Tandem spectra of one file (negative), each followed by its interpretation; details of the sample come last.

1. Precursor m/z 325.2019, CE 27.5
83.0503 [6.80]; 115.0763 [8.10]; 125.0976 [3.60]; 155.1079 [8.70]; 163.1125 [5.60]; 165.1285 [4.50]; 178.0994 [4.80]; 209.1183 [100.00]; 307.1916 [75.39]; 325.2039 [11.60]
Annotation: Ion formula C18H29O5-; adduct and structure open. Estimated probability 1.00.
Peak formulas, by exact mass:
325.2039 C18H29O5- precursor
307.1916 C18H27O4- loss of H2O
209.1183 C12H17O3-
165.1285 C11H17O-
163.1125 C11H15O-
155.1079 C9H15O2-
115.0763 C6H11O2-
83.0503 C5H7O-

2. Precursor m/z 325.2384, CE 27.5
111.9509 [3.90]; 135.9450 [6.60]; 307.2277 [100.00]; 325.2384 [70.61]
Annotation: C19H33O4-; most likely C19H34O4 as [M-H]-. No structure assigned. Estimated probability 0.91.
Peak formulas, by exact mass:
325.2384 C19H33O4- precursor
307.2277 C19H31O3- loss of H2O

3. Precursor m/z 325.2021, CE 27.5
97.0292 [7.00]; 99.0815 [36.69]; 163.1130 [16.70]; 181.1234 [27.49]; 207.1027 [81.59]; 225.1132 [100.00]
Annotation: Ion formula C18H29O5-; adduct and structure open. Estimated probability 0.98.
Peak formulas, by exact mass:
225.1132 C12H17O4-
207.1027 C12H15O3-
181.1234 C11H17O2-
163.1130 C11H15O-
99.0815 C6H11O-
97.0292 C5H5O2-

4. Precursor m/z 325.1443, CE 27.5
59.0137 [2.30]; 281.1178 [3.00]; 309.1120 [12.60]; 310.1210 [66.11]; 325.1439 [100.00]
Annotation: C20H21O4-; most likely C20H22O4 as [M-H]-. No structure assigned. Estimated probability 0.95.
Peak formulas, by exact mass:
325.1439 C20H21O4- precursor
310.1210 C19H18O4-•

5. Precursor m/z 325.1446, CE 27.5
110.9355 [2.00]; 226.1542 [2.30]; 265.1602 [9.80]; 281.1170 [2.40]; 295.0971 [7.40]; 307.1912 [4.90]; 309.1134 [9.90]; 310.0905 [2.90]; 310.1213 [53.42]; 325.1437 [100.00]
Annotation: C20H21O4-; most likely C20H22O4 as [M-H]-. No structure assigned. Estimated probability 0.92.
Peak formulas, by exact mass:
325.1437 C20H21O4- precursor
310.1213 C19H18O4-•
309.1134 C19H17O4- loss of CH4
295.0971 C18H15O4- loss of C2H6
Ranked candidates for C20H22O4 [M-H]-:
CC=Cc1cc(OC)c2c(c1)C(C)C(c1ccc(O)c(OC)c1)O2, p=22%
Uncinatone, CC1=C(C)C2=CC(=O)c3c(O)c4c(c(O)c3C2(C)CC1)OC(C)C4, p=13%
COc1cc(C2c3cc(OC)c(O)cc3C=C(C)C2C)ccc1O, p=6%
not listed, p=59%

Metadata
Organism listed for the study: Selaginella moellendorffii
MS platform: Q Exactive
Study: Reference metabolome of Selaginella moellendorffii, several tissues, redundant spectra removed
